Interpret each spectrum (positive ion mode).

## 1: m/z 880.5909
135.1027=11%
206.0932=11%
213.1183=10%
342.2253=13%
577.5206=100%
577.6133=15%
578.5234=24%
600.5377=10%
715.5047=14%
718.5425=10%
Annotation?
Ion C45H87NO13P+, likely [M+H]+ of C45H86NO13P; structure open. Class: Glycerophospholipids. (p = 0.97). Elutes at 9.1 min.
Peak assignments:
- 206.0932 C8H17NO3P+
- 342.2253 C18H32NO5+
- 577.5206 C37H69O4+
- 718.5425 C39H76NO10+
Ranked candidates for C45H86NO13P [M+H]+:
- 26% CCCCCCCCC=CCCCCCCCC(=O)OC(COC(=O)CCCCCCCCCCCCCCC)COP(=O)(O)OCCNCC1(O)OCC(O)C(O)C1O
- 17% CCCCCCCCC=CCCCCCCCC(=O)OC(COC(=O)CCCCCCCCCCCCCCC)COP(=O)(O)OCCNC1OC(CO)C(O)C(O)C1O
- 57% none of these

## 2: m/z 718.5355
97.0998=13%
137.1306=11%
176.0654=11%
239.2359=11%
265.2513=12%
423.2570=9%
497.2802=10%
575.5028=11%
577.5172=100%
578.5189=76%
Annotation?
phosphatidylethanolamine; PE 34:1; C39H76NO8P; [M+H]+. Elutes at 12.1 min.
Peak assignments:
- 97.0998 C7H13+
- 239.2359 C16H31O+
- 265.2513 C18H33O+
- 575.5028 C37H67O4+
- 577.5172 C37H69O4+

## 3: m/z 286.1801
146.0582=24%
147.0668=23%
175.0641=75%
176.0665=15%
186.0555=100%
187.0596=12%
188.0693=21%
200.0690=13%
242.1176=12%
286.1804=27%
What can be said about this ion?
Ion C18H24NO2+, likely [M+H]+ of C18H23NO2; structure open. Class: Quinolines and derivatives. (p = 0.91). Elutes at 12.6 min.
Peak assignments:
- 146.0582 C9H8NO+
- 186.0555 C11H8NO2+
- 188.0693 C11H10NO2+ (loss of C7H14)
- 200.0690 C12H10NO2+ (loss of C6H14)
- 242.1176 C15H16NO2+ (loss of C3H8)
- 286.1804 C18H24NO2+ (precursor)
Ranked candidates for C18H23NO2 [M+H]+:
- 30% 1-hydroxy-2-(non-1-en-1-yl)quinolin-4-one, CCCCCCCC=Cc1cc(=O)c2ccccc2n1O
- 12% CCCCCCCC=Cc1[nH]c2ccccc2c(=O)c1O (in silico)
- 58% none of these

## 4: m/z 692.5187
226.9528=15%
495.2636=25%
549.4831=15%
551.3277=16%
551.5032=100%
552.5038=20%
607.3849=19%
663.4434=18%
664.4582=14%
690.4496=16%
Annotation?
[M+H]+ of PE 32:0, C37H74NO8P (rule-based lipid annotation). Only the total of carbons and double bonds is known. Elutes at 13.1 min.
Peak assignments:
- 549.4831 C35H65O4+
- 551.5032 C35H67O4+

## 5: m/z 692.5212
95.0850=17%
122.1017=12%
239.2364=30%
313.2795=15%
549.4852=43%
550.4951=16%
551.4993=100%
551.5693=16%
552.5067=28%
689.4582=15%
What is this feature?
[M+H]+ of PE 32:0, C37H74NO8P (rule-based lipid annotation). Elutes at 10.9 min.
Peak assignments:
- 95.0850 C7H11+
- 239.2364 C16H31O+
- 549.4852 C35H65O4+
- 550.4951 C31H69NO4P+
- 551.4993 C35H67O4+

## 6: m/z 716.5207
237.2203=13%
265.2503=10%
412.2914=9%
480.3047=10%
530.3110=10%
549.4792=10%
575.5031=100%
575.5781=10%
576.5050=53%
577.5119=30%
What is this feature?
PE 34:2, C39H74NO8P, [M+H]+; phosphatidylethanolamine by its class-specific fragments. Elutes at 7.2 min.
Peak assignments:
- 237.2203 C16H29O+
- 265.2503 C18H33O+
- 480.3047 C23H47NO7P+
- 575.5031 C37H67O4+
- 576.5050 C33H71NO4P+

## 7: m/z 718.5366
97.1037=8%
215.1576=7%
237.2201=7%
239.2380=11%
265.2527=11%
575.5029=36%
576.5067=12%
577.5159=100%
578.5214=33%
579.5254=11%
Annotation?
Level 3: PE 34:1 | C39H76NO8P | [M+H]+. Only the total of carbons and double bonds is known. Elutes at 10.5 min.
Peak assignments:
- 237.2201 C16H29O+
- 239.2380 C16H31O+
- 265.2527 C18H33O+
- 575.5029 C37H67O4+
- 577.5159 C37H69O4+

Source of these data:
Source given for the study: Homo sapiens
Acquired on: maXis
Preparation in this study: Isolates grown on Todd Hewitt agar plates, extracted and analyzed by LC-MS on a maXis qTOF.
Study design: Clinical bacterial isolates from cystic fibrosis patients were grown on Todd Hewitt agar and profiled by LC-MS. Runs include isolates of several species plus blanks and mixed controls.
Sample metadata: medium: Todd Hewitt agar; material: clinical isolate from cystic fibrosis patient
Dataset: CF Strains Todd Hewitt Agar
